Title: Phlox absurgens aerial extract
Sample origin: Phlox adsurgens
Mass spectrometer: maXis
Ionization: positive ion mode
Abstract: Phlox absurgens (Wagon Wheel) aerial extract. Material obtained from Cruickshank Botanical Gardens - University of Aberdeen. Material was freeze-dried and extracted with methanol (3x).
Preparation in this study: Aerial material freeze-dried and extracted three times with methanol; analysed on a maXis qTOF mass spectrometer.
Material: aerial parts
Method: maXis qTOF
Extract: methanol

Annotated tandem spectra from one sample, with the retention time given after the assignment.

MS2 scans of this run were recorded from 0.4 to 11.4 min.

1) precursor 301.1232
137.059	9
139.073	94	C6H12NaO2+
180.081	9
185.042	843	C6H10NaO5+
186.044	48
187.047	11
216.103	9
256.191	9
301.126	999	C12H22NaO7+ precursor
ID: Likely formula C12H22O7 ([M+Na]+, ion C12H22NaO7+). Estimated probability 0.99. Elutes at 133 s.

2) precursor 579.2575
185.042	59	C6H10NaO5+
274.129	68
299.055	44
301.126	999	C12H22NaO7+
302.129	131
303.050	58	C15H11O7+
303.131	22
461.108	18
576.171	408
577.173	147
ID: Likely formula C12H22O7 ([2M+Na]+, ion C24H44NaO14+). This ion alone may not settle the call. Estimated probability 0.92. Elutes at 132 s.

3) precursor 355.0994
107.049	22	C7H7O+
117.033	127	C8H5O+
118.037	20
135.044	176	C8H7O2+
136.048	23
145.028	126	C9H5O2+
146.031	12
163.039	999	C9H7O3+
164.042	106
ID: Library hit: Chlorogenic Acid; C16H18O9; [M+H]+; O=C(C=Cc1ccc(O)c(O)c1)OC1CC(O)(C(=O)O)CC(O)C1O. The isomer Cryptochlorogenic acid (O=C(C=Cc1ccc(O)c(O)c1)OC1C(O)CC(O)(C(=O)O)CC1O) fits about as well. Elutes at 171 s.

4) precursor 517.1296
117.033	73	C8H5O+
135.044	115	C8H7O2+
145.028	123	C9H5O2+
146.031	13
163.039	999	C9H7O3+
164.042	90
319.082	14
323.055	17
388.959	16
499.124	19
ID: Isochlorogenic acid A, O=C(C=Cc1ccc(O)c(O)c1)OC1CC(O)(C(=O)O)CC(OC(=O)C=Cc2ccc(O)c(O)c2)C1O or a close isomer (C25H24O12, [M+H]+). Estimated probability 0.94. Elutes at 158 s.
Structure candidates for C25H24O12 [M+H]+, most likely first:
- Isochlorogenic acid A, O=C(C=Cc1ccc(O)c(O)c1)OC1CC(O)(C(=O)O)CC(OC(=O)C=Cc2ccc(O)c(O)c2)C1O: 34%
- 3,4-di-O-caffeoylquinic acid, O=C(C=Cc1ccc(O)c(O)c1)OC1CC(O)(C(=O)O)CC(O)C1OC(=O)C=Cc1ccc(O)c(O)c1: 17%
- Cynarin, O=C(C=Cc1ccc(O)c(O)c1)OC1CC(OC(=O)C=Cc2ccc(O)c(O)c2)(C(=O)O)CC(O)C1O: 13%
- 1,4-Dicaffeoylquinic acid, O=C(C=Cc1ccc(O)c(O)c1)OC1C(O)CC(OC(=O)C=Cc2ccc(O)c(O)c2)(C(=O)O)CC1O: 6%
- none of these: 30%

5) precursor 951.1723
163.039	17
185.042	52	C6H10NaO5+
303.051	25
324.024	31
325.032	131	C15H10NaO7+
326.035	19
487.085	999
488.088	198
489.091	40
ID: Ion formula C42H40NaO24+; adduct and structure open. Likely class: Flavonoids. Estimated probability 0.98. Elutes at 156 s.
Structure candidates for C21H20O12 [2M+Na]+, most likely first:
- Hyperoside, O=c1c(OC2OC(CO)C(O)C(O)C2O)c(-c2ccc(O)c(O)c2)oc2cc(O)cc(O)c12: 30%
- Isoquercitroside, O=c1c(OC2OC(C(O)CO)C(O)C2O)c(-c2ccc(O)c(O)c2)oc2cc(O)cc(O)c12: 13%
- none of these: 57%

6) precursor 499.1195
107.048	18	C7H7O+
117.033	97	C8H5O+
135.044	138	C8H7O2+
145.028	147	C9H5O2+
146.032	14
163.039	999	C9H7O3+
164.042	90
319.082	194	C16H15O7+
320.085	36
499.124	147	C25H23O11+ precursor
ID: Neutral formula C25H24O12 ([M+H-H2O]+); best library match Isochlorogenic acid A, SMILES C1(O)C(OC(=O)C=Cc2ccc(O)c(O)c2)CC(O)(C(=O)O)CC1OC(=O)C=Cc1ccc(O)c(O)c1. Could also be Cynarin (O=C(C=Cc1ccc(O)c(O)c1)OC1CC(OC(=O)C=Cc2ccc(O)c(O)c2)(C(=O)O)CC(O)C1O). Elutes at 164 s.

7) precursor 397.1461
95.012	166	C5H3O2+
107.049	59	C7H7O+
137.023	154	C7H5O3+
157.065	85	C11H9O+
175.075	223	C11H11O2+
199.075	84	C13H11O2+
217.086	692	C13H13O3+
218.089	99
235.096	999	C13H15O4+
236.100	147
ID: Likely formula C19H24O9 ([M+H]+, ion C19H25O9+). Estimated probability 0.99. Elutes at 181 s.
Structure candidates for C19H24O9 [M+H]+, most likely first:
- C=C(CO)C1Oc2ccc(C(C)=O)cc2C1OC1OC(CO)C(O)C(O)C1O: 10%
- C=C(COC1OC(CO)C(O)C(O)C1O)C1Oc2ccc(C(C)=O)cc2C1O: 7%
- none of these: 83%
